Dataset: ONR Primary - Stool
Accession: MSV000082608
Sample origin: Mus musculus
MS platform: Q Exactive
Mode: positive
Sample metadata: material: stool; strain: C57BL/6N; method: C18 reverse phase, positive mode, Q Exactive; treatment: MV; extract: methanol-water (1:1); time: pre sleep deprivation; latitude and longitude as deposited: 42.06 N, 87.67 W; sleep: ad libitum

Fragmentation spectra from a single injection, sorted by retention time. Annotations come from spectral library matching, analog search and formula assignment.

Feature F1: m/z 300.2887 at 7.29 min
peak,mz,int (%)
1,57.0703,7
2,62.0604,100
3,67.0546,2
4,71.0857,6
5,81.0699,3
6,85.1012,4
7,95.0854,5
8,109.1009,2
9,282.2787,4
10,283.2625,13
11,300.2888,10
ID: [M+H]+ of Palmitoylethanolamide (C18H37NO2); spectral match. CCCCCCCCCCCCCCCC(=O)NCCO Chain isomers are possible.

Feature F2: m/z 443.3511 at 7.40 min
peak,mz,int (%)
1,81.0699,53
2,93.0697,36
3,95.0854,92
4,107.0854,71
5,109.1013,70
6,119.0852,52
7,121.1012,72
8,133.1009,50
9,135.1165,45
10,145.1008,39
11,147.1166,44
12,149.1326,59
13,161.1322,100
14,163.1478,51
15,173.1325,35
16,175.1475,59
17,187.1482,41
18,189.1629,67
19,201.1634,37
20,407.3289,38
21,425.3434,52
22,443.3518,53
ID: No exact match. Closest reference: 22-Hydoxy-2-hopen-1-one, CC(C)(O)C1CCC2(C)C1CCC1(C)C2CCC2C3(C)C(=O)C=CC(C)(C)C3CCC21C ([M+H]+ 441.3727), shifted by +1.9793 (+O -CH2). Formula C29H46O3, [M+H]+. The scaffold is a hypothesis.

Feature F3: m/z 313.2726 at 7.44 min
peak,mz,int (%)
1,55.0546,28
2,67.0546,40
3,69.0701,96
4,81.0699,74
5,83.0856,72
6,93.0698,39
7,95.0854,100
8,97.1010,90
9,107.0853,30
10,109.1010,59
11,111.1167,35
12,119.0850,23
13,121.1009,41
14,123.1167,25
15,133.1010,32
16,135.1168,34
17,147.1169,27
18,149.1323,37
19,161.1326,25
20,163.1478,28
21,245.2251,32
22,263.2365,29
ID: Composition C19H37O3+; not identified further.

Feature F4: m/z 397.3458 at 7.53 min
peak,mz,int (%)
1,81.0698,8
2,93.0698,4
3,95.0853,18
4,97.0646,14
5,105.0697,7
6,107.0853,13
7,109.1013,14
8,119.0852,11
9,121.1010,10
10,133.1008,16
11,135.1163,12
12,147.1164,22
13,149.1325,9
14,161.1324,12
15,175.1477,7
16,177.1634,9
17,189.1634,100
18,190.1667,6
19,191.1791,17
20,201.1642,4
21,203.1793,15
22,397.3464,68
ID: Composition C28H45O+; not identified further.

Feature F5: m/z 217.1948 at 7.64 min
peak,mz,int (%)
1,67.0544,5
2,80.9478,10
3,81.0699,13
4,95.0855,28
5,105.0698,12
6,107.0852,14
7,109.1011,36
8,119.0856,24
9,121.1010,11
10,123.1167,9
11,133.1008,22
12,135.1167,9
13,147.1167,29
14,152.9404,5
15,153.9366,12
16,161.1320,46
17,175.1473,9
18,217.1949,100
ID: Fragment formulas: 161.1320 C12H17+, 147.1167 C11H15+, 133.1008 C10H13+, 119.0856 C9H11+, 109.1011 C8H13+, 95.0855 C7H11+. Composition C16H25+; not identified further.

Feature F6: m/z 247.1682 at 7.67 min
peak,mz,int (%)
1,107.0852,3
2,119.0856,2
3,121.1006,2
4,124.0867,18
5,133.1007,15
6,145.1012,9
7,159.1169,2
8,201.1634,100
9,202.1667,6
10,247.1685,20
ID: Fragment formulas: 201.1634 C15H21+, 133.1007 C10H13+. Likely formula C16H22O2 ([M+H]+, ion C16H23O2+).
Chance of each structure for C16H22O2 [M+H]+: 2-[4-[(1R,2R)-2-methylcyclohexyl]phenyl]propanoic acid, CC(C(=O)O)c1ccc(C2CCCCC2C)cc1 0.12; other 0.88

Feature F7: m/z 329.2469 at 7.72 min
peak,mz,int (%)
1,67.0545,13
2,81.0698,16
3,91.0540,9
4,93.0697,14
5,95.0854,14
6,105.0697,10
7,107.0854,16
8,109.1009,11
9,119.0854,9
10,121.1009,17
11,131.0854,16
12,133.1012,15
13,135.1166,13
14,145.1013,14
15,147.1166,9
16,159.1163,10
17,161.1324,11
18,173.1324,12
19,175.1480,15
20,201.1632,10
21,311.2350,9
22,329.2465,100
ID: Peaks explained: 131.0854 C10H11+, 121.1009 C9H13+. Composition C22H33O2+; not identified further.

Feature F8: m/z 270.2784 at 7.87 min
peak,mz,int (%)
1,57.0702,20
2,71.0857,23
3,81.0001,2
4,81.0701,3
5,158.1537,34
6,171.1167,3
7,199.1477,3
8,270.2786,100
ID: Likely formula C17H35NO ([M+H]+, ion C17H36NO+).
Chance of each structure for C17H35NO [M+H]+: N,N-bis(2-ethylhexyl)formamide, CCCCC(CC)CN(C=O)CC(CC)CCCC 0.28; N,N-dioctylformamide, CCCCCCCCN(C=O)CCCCCCCC 0.06; N-octylnonanamide, CCCCCCCCNC(=O)CCCCCCCC 0.04; other 0.62

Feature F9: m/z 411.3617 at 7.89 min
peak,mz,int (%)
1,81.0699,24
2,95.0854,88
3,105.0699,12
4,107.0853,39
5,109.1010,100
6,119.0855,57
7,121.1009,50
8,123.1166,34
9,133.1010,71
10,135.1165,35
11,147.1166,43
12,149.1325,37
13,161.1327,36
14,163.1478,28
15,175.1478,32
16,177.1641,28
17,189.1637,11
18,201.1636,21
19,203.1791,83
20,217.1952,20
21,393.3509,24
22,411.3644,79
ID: Formula only (level 4): C29H46O, [M+H]+.

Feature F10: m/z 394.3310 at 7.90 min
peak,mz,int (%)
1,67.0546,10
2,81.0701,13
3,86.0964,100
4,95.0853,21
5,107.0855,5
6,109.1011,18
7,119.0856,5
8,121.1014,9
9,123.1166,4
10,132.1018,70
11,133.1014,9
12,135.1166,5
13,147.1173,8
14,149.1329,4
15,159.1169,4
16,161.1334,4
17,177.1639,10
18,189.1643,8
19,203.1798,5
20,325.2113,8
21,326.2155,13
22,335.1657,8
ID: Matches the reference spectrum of FA 18:2 amide of leucine: C24H43NO3, ion [M+H]+. Double-bond position and branching are not determined.

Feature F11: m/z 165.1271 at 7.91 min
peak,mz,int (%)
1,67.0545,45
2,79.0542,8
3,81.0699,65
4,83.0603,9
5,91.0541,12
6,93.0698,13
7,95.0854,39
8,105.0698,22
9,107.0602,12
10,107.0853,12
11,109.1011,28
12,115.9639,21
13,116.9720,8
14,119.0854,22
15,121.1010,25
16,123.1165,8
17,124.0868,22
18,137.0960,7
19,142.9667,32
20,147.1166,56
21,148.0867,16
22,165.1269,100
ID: Composition C11H17O+; not identified further.

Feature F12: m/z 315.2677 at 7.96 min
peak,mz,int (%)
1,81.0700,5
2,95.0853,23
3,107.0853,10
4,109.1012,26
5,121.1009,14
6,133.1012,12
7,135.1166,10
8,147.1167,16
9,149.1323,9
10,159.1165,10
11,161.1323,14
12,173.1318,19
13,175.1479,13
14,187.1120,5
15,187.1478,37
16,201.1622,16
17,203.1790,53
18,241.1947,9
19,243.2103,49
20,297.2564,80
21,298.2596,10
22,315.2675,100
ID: Main product ions: 297.2564 C22H33+, 243.2103 C18H27+, 203.1790 C15H23+. Composition C22H35O+; not identified further. Likely class: Steroids and steroid derivatives.

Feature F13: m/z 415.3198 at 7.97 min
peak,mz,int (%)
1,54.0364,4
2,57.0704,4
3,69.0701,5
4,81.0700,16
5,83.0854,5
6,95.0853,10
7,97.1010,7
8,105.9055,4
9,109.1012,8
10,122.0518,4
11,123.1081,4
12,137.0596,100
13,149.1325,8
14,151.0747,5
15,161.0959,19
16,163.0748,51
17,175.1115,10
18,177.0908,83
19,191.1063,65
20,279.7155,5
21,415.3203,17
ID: Composition C27H43O3+; not identified further.
Chance of each structure: Cc1cc(O)cc2c1OC(C)(CCCC(C)CCCC(C)CCCC(C)C(=O)O)CC2 as [M+H-H2O]+ 0.24; CC(C)=CCC(=O)C(C)CCCC(C)CCCC1(C)CCc2cc(O)cc(C)c2O1 as [M+H]+ (in silico) 0.04; other 0.72

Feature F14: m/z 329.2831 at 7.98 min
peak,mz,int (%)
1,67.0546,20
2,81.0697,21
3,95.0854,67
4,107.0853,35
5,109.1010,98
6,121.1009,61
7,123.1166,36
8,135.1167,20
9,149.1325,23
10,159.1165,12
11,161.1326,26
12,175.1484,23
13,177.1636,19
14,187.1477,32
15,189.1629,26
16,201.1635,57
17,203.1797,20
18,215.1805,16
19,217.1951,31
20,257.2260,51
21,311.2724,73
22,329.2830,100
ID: Composition C23H37O+; not identified further.

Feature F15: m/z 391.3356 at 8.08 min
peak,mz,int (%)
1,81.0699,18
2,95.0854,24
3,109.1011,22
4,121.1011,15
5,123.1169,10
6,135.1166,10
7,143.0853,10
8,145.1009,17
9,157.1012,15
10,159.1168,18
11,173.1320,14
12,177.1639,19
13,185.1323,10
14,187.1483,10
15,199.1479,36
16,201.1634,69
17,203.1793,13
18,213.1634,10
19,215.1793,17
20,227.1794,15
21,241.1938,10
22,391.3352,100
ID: Composition C29H43+; not identified further. Another ion of the same compound would help confirm this.

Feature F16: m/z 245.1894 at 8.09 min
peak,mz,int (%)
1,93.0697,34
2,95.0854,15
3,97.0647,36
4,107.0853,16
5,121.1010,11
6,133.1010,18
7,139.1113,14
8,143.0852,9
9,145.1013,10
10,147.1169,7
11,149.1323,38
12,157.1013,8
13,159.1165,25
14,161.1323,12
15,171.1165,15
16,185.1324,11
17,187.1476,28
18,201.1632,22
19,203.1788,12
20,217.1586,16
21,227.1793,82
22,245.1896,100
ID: Composition C17H25O+; not identified further.

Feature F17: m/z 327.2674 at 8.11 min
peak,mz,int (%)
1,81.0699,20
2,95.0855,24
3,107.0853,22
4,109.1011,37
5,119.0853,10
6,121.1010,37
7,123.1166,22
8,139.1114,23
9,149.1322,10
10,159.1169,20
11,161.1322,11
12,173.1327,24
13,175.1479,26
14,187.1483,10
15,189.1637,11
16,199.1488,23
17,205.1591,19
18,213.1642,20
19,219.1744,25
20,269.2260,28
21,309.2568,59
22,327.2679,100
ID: Composition C23H35O+; not identified further.

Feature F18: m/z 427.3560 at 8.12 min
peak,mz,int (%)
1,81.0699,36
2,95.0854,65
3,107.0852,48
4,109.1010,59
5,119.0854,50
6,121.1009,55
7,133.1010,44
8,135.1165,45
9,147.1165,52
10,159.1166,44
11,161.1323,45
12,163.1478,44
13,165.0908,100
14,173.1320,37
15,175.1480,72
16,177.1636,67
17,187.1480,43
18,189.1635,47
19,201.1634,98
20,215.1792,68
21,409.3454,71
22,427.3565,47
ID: Composition C29H47O2+; not identified further.

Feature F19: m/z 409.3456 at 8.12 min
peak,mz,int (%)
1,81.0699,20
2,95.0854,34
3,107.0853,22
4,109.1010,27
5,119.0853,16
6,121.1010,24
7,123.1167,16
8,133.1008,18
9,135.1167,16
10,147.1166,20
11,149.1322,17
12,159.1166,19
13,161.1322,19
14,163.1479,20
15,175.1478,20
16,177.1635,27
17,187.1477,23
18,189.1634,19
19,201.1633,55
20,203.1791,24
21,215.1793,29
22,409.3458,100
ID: Peaks explained: 215.1793 C16H23+, 201.1633 C15H21+, 95.0854 C7H11+. Composition C29H45O+; not identified further.

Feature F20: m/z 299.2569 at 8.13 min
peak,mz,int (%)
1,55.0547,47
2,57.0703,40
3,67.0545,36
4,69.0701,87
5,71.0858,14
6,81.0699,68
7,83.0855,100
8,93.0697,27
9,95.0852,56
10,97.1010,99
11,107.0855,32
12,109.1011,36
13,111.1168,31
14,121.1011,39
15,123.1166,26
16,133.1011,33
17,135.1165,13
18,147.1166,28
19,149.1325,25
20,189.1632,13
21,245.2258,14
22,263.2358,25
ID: Composition C18H35O3+; not identified further.

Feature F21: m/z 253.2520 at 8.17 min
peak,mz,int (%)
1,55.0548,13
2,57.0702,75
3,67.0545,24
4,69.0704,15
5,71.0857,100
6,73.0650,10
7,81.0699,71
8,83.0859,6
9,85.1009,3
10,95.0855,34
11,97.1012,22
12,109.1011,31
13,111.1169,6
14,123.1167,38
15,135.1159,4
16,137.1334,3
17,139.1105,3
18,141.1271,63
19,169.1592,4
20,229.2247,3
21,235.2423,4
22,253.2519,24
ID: Composition C17H33O+; not identified further. Likely class: Fatty Acyls.

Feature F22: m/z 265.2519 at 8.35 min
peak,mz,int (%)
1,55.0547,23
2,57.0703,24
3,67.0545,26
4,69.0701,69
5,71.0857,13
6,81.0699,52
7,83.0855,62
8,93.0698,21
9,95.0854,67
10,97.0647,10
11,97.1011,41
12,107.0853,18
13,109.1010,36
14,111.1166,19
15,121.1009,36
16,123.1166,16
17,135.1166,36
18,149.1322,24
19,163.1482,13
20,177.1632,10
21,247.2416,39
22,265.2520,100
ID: Lipid FA 18:1 (C18H34O2, [M+H-H2O]+), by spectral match.

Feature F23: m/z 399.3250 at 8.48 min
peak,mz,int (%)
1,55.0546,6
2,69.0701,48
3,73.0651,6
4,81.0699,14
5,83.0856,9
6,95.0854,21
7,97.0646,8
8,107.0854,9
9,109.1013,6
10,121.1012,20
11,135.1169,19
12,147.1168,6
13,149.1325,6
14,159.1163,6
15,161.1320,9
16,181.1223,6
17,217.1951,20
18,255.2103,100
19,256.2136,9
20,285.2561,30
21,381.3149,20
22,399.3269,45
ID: Likely formula C27H42O2 ([M+H]+, ion C27H43O2+). Likely class: Prenol lipids.
Chance of each structure: CC1CCC2(OC1)OC1C=C3C4CCC5CCCCC5(C)C4CCC3(C)C1C2C as [M+H]+ 0.30; Tigogenin, CC1CCC2(OC1)OC1CC3C4CCC5CC(O)CCC5(C)C4CCC3(C)C1C2C as [M+H-H2O]+ 0.20; CC1C2C(CC3C4CC=C5CCCCC5(C)C4CCC32C)OC12CCC(C)(C)O2 as [M+H]+ 0.03; other 0.47

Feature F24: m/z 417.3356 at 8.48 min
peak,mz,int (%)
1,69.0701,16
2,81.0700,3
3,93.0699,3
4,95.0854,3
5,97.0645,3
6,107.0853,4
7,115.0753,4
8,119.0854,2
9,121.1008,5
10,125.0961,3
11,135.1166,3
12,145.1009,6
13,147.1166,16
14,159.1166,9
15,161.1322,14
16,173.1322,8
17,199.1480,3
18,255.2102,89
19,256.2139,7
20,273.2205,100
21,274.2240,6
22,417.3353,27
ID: Neutral formula C27H44O3 ([M+H]+); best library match Tigogenin, SMILES CC1CCC2(OC1)OC1CC3C4CCC5CC(O)CCC5(C)C4CCC3(C)C1C2C.

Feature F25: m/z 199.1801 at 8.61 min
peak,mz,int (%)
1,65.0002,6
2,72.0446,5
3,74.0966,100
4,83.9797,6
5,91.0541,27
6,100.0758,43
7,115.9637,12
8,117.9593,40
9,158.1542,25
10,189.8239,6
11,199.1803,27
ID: Likely formula C11H22N2O ([M+H]+, ion C11H23N2O+).
Chance of each structure for C11H22N2O [M+H]+: 3-cyclohexyl-1,1-diethylurea, CCN(CC)C(=O)NC1CCCCC1 0.38; other 0.62
